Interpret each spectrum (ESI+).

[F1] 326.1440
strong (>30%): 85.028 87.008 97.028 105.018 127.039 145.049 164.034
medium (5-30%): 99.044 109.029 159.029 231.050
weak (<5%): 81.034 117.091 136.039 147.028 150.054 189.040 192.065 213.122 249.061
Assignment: The ion is C12H24NO9+. Likely class: Organooxygen compounds. Elutes at 74 s.
Annotated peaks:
  m/z 81.034 C5H5O+
  m/z 85.028 C4H5O2+
  m/z 87.008 C3H3O3+
  m/z 97.028 C5H5O2+
  m/z 99.044 C5H7O2+
  m/z 105.018 C3H5O4+
  m/z 109.029 C6H5O2+
  m/z 127.039 C6H7O3+
  m/z 145.049 C6H9O4+
  m/z 159.029 C6H7O5+
  m/z 164.034 C8H6NO3+
  m/z 231.050 C9H11O7+ loss of C3H13NO2
  m/z 249.061 C9H13O8+ loss of C3H11NO

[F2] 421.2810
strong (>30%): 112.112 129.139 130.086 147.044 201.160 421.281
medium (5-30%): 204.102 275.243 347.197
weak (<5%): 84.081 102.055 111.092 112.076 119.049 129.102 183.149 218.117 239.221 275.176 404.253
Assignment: C22H37N4O4+; most likely C22H36N4O4 as [M+H]+. No structure assigned. Elutes at 74 s.
Annotated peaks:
  m/z 84.081 C5H10N+
  m/z 112.076 C6H10NO+
  m/z 112.112 C7H14N+
  m/z 119.049 C8H7O+
  m/z 129.139 C7H17N2+
  m/z 130.086 C6H12NO2+
  m/z 147.044 C9H7O2+
  m/z 183.149 C10H19N2O+
  m/z 201.160 C10H21N2O2+
  m/z 204.102 C12H14NO2+
  m/z 218.117 C13H16NO2+
  m/z 275.176 C16H23N2O2+
  m/z 275.243 C13H31N4O2+
  m/z 347.197 C19H27N2O4+ loss of C3H10N2
  m/z 404.253 C22H34N3O4+ loss of NH3
  m/z 421.281 C22H37N4O4+ precursor

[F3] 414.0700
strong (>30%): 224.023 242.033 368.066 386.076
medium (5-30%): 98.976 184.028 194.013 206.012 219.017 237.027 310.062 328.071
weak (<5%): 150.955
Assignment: No confident match or formula. Elutes at 76 s.

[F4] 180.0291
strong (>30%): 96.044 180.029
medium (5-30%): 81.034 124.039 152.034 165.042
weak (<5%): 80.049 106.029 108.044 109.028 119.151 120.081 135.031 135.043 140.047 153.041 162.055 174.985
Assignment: The ion is C8H6NO4+. Elutes at 76 s.
Annotated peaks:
  m/z 81.034 C5H5O+ loss of C3HNO3
  m/z 96.044 C5H6NO+ loss of C3O3
  m/z 109.028 C6H5O2+ loss of C2HNO2
  m/z 124.039 C6H6NO2+ loss of C2O2
  m/z 152.034 C7H6NO3+ loss of CO
  m/z 180.029 C8H6NO4+ precursor

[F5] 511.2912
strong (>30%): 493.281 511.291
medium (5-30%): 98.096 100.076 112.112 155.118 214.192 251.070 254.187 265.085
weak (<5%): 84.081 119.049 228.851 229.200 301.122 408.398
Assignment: C28H39N4O5+; most likely C28H38N4O5 as [M+H]+. No structure assigned. Elutes at 81 s.
Annotated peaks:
  m/z 84.081 C5H10N+
  m/z 98.096 C6H12N+
  m/z 100.076 C5H10NO+
  m/z 112.112 C7H14N+
  m/z 155.118 C8H15N2O+
  m/z 214.192 C11H24N3O+
  m/z 251.070 C16H11O3+
  m/z 254.187 C13H24N3O2+
  m/z 265.085 C17H13O3+
  m/z 493.281 C28H37N4O4+ loss of H2O
  m/z 511.291 C28H39N4O5+ precursor

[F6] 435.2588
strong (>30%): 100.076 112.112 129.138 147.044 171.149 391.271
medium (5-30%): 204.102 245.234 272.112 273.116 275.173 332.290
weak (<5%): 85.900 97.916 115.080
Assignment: C22H35N4O5+; most likely C22H34N4O5 as [M+H]+. No structure assigned. Likely class: Cinnamic acids and derivatives. Elutes at 84 s.
Chance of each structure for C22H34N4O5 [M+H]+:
  NCCCN(CCCCNCCCNC(=O)CC(=O)O)C(=O)C=Cc1ccc(O)cc1 (in silico): 9%
  O=C(O)CC(=O)NCCCNCCCCNCCCNC(=O)C=Cc1ccc(O)cc1 (in silico): 5%
  none of these: 86%
Annotated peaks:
  m/z 100.076 C5H10NO+
  m/z 112.112 C7H14N+
  m/z 129.138 C7H17N2+
  m/z 147.044 C9H7O2+
  m/z 171.149 C9H19N2O+
  m/z 204.102 C12H14NO2+
  m/z 245.234 C12H29N4O+
  m/z 391.271 C21H35N4O3+ loss of CO2

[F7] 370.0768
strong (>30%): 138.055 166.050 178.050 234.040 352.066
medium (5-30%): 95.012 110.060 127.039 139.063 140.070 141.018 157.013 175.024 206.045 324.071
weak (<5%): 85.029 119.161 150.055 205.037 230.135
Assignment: C15H16NO10+; most likely C15H15NO10 as [M+H]+. No structure assigned. Elutes at 85 s.
Annotated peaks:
  m/z 85.029 C4H5O2+
  m/z 95.012 C5H3O2+
  m/z 110.060 C6H8NO+
  m/z 127.039 C6H7O3+
  m/z 138.055 C7H8NO2+
  m/z 139.063 C7H9NO2+•
  m/z 140.070 C7H10NO2+
  m/z 141.018 C6H5O4+
  m/z 150.055 C8H8NO2+
  m/z 157.013 C6H5O5+
  m/z 166.050 C8H8NO3+
  m/z 175.024 C6H7O6+
  m/z 178.050 C9H8NO3+
  m/z 206.045 C10H8NO4+
  m/z 234.040 C11H8NO5+
  m/z 324.071 C14H14NO8+ loss of CH2O2
  m/z 352.066 C15H14NO9+ loss of H2O

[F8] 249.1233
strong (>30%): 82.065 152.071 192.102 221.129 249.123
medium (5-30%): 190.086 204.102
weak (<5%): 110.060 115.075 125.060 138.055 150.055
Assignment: C13H17N2O3+; most likely C13H16N2O3 as [M+H]+. No structure assigned. Elutes at 86 s.
Annotated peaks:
  m/z 82.065 C5H8N+
  m/z 152.071 C8H10NO2+ loss of C5H7NO
  m/z 190.086 C11H12NO2+ loss of C2H5NO
  m/z 192.102 C11H14NO2+ loss of C2H3NO
  m/z 204.102 C12H14NO2+ loss of CH3NO
  m/z 221.129 C12H17N2O2+ loss of CO
  m/z 249.123 C13H17N2O3+ precursor

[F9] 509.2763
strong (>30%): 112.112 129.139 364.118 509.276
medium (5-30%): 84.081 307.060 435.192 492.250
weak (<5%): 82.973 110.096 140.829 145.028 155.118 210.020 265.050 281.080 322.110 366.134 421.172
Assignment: C28H37N4O5+; most likely C28H36N4O5 as [M+H]+. No structure assigned. Elutes at 86 s.
Annotated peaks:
  m/z 84.081 C5H10N+
  m/z 112.112 C7H14N+
  m/z 129.139 C7H17N2+
  m/z 265.050 C16H9O4+
  m/z 281.080 C17H13O4+
  m/z 307.060 C18H11O5+
  m/z 364.118 C21H18NO5+
  m/z 435.192 C25H27N2O5+ loss of C3H10N2
  m/z 492.250 C28H34N3O5+ loss of NH3
  m/z 509.276 C28H37N4O5+ precursor

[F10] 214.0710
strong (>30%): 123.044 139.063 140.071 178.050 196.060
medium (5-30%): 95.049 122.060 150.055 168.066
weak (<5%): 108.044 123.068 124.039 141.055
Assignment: C9H12NO5+; most likely C9H11NO5 as [M+H]+. No structure assigned. Elutes at 86 s.
Annotated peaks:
  m/z 95.049 C6H7O+
  m/z 122.060 C7H8NO+ loss of C2H4O4
  m/z 123.044 C7H7O2+ loss of C2H5NO3
  m/z 139.063 C7H9NO2+•
  m/z 140.071 C7H10NO2+ loss of C2H2O3
  m/z 150.055 C8H8NO2+ loss of CH2O2 + H2O
  m/z 168.066 C8H10NO3+ loss of CH2O2
  m/z 178.050 C9H8NO3+ loss of 2 H2O
  m/z 196.060 C9H10NO4+ loss of H2O

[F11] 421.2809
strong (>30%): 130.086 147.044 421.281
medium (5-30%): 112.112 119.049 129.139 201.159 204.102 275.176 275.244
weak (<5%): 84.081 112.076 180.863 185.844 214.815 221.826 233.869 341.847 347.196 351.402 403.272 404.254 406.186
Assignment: C22H37N4O4+; most likely C22H36N4O4 as [M+H]+. No structure assigned. Elutes at 87 s.
Annotated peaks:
  m/z 84.081 C5H10N+
  m/z 112.076 C6H10NO+
  m/z 112.112 C7H14N+
  m/z 119.049 C8H7O+
  m/z 129.139 C7H17N2+
  m/z 130.086 C6H12NO2+
  m/z 147.044 C9H7O2+
  m/z 201.159 C10H21N2O2+
  m/z 204.102 C12H14NO2+
  m/z 275.176 C16H23N2O2+
  m/z 275.244 C13H31N4O2+
  m/z 347.196 C19H27N2O4+ loss of C3H10N2
  m/z 403.272 C22H35N4O3+ loss of H2O
  m/z 404.254 C22H34N3O4+ loss of NH3
  m/z 421.281 C22H37N4O4+ precursor

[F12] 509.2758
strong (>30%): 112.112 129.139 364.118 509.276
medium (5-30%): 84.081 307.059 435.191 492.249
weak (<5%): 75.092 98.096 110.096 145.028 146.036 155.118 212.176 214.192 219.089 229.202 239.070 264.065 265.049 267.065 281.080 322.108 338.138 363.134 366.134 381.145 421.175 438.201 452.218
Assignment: C28H37N4O5+; most likely C28H36N4O5 as [M+H]+. No structure assigned. Elutes at 92 s.
Annotated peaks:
  m/z 84.081 C5H10N+
  m/z 112.112 C7H14N+
  m/z 129.139 C7H17N2+
  m/z 155.118 C8H15N2O+
  m/z 265.049 C16H9O4+
  m/z 281.080 C17H13O4+
  m/z 307.059 C18H11O5+
  m/z 363.134 C21H19N2O4+
  m/z 364.118 C21H18NO5+
  m/z 366.134 C21H20NO5+
  m/z 435.191 C25H27N2O5+ loss of C3H10N2
  m/z 492.249 C28H34N3O5+ loss of NH3
  m/z 509.276 C28H37N4O5+ precursor

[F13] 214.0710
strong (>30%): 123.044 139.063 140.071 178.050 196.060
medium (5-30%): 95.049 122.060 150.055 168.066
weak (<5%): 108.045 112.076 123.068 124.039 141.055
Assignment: C9H12NO5+; most likely C9H11NO5 as [M+H]+. No structure assigned. Elutes at 92 s.
Annotated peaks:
  m/z 95.049 C6H7O+
  m/z 108.045 C6H6NO+
  m/z 122.060 C7H8NO+ loss of C2H4O4
  m/z 123.044 C7H7O2+ loss of C2H5NO3
  m/z 139.063 C7H9NO2+•
  m/z 140.071 C7H10NO2+ loss of C2H2O3
  m/z 150.055 C8H8NO2+ loss of CH2O2 + H2O
  m/z 168.066 C8H10NO3+ loss of CH2O2
  m/z 178.050 C9H8NO3+ loss of 2 H2O
  m/z 196.060 C9H10NO4+ loss of H2O

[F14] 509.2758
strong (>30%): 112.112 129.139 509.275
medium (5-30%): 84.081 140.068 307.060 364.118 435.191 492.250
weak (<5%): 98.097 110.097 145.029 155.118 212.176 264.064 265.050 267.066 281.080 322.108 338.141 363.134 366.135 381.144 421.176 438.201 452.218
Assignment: C28H37N4O5+; most likely C28H36N4O5 as [M+H]+. No structure assigned. Elutes at 98 s.
Annotated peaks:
  m/z 84.081 C5H10N+
  m/z 110.097 C7H12N+
  m/z 112.112 C7H14N+
  m/z 129.139 C7H17N2+
  m/z 155.118 C8H15N2O+
  m/z 281.080 C17H13O4+
  m/z 307.060 C18H11O5+
  m/z 363.134 C21H19N2O4+
  m/z 364.118 C21H18NO5+
  m/z 381.144 C21H21N2O5+
  m/z 421.176 C24H25N2O5+ loss of C4H12N2
  m/z 435.191 C25H27N2O5+ loss of C3H10N2
  m/z 492.250 C28H34N3O5+ loss of NH3
  m/z 509.275 C28H37N4O5+ precursor

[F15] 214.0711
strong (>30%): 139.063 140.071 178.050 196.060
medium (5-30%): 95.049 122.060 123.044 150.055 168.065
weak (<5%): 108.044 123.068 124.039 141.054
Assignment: C9H12NO5+; most likely C9H11NO5 as [M+H]+. No structure assigned. Elutes at 99 s.
Annotated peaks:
  m/z 95.049 C6H7O+
  m/z 122.060 C7H8NO+ loss of C2H4O4
  m/z 123.044 C7H7O2+ loss of C2H5NO3
  m/z 139.063 C7H9NO2+•
  m/z 140.071 C7H10NO2+ loss of C2H2O3
  m/z 150.055 C8H8NO2+ loss of CH2O2 + H2O
  m/z 168.065 C8H10NO3+ loss of CH2O2
  m/z 178.050 C9H8NO3+ loss of 2 H2O
  m/z 196.060 C9H10NO4+ loss of H2O

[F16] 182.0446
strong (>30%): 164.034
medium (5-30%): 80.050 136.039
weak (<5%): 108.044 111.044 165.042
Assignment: C8H8NO4+; most likely C8H7NO4 as [M+H]+. No structure assigned. Elutes at 99 s.
Chance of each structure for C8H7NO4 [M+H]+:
  4-aminophthalic acid, Nc1ccc(C(=O)O)c(C(=O)O)c1: 15%
  DIBOA, O=C1C(O)Oc2ccccc2N1O: 14%
  none of these: 71%
Annotated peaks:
  m/z 80.050 C5H6N+
  m/z 136.039 C7H6NO2+ loss of CH2O2
  m/z 164.034 C8H6NO3+ loss of H2O

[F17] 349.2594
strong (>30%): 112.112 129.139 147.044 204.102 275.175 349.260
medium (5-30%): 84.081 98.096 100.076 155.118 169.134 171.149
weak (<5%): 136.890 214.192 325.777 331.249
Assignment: Best ion formula, uncertain: C19H33N4O2+. Elutes at 99 s.
Chance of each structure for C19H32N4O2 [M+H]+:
  8-(4-hydroxyphenyl)-1,5,9,13-tetrazacycloheptadecan-6-one, OC1=NCCCNCCCCNCCCNC(c2ccc(O)cc2)C1 (in silico): 9%
  8-(3-hydroxyphenyl)-1,5,9,13-tetrazacycloheptadecan-6-one, O=C1CC(c2cccc(O)c2)NCCCNCCCCNCCCN1: 4%
  NCCCNCCCCNCCCNC(=O)C=Cc1ccc(O)cc1 (in silico): 3%
  none of these: 84%
Annotated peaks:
  m/z 84.081 C5H10N+
  m/z 98.096 C6H12N+
  m/z 100.076 C5H10NO+
  m/z 112.112 C7H14N+
  m/z 129.139 C7H17N2+
  m/z 147.044 C9H7O2+
  m/z 155.118 C8H15N2O+
  m/z 169.134 C9H17N2O+
  m/z 171.149 C9H19N2O+
  m/z 204.102 C12H14NO2+
  m/z 214.192 C11H24N3O+
  m/z 275.175 C16H23N2O2+ loss of C3H10N2
  m/z 349.260 C19H33N4O2+ precursor

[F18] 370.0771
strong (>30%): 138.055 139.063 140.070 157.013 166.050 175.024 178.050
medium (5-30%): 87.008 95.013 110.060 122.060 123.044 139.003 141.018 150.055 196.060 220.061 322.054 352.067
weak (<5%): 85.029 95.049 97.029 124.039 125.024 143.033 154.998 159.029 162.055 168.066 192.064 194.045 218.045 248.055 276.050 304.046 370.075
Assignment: The ion is C15H16NO10+. Elutes at 103 s.
Annotated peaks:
  m/z 87.008 C3H3O3+
  m/z 95.013 C5H3O2+
  m/z 110.060 C6H8NO+
  m/z 122.060 C7H8NO+
  m/z 123.044 C7H7O2+
  m/z 124.039 C6H6NO2+
  m/z 138.055 C7H8NO2+
  m/z 139.063 C7H9NO2+•
  m/z 140.070 C7H10NO2+
  m/z 141.018 C6H5O4+
  m/z 150.055 C8H8NO2+
  m/z 157.013 C6H5O5+
  m/z 166.050 C8H8NO3+
  m/z 175.024 C6H7O6+
  m/z 178.050 C9H8NO3+
  m/z 196.060 C9H10NO4+
  m/z 220.061 C11H10NO4+
  m/z 352.067 C15H14NO9+ loss of H2O
  m/z 370.075 C15H16NO10+ precursor

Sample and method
Source: Zea mays, Bacillus subtilis
MS platform: Q-Exactive
Preparation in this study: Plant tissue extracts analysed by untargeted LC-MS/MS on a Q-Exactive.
Sample metadata: material: sprout; time: time point T3
Project: Corn Time Laps II
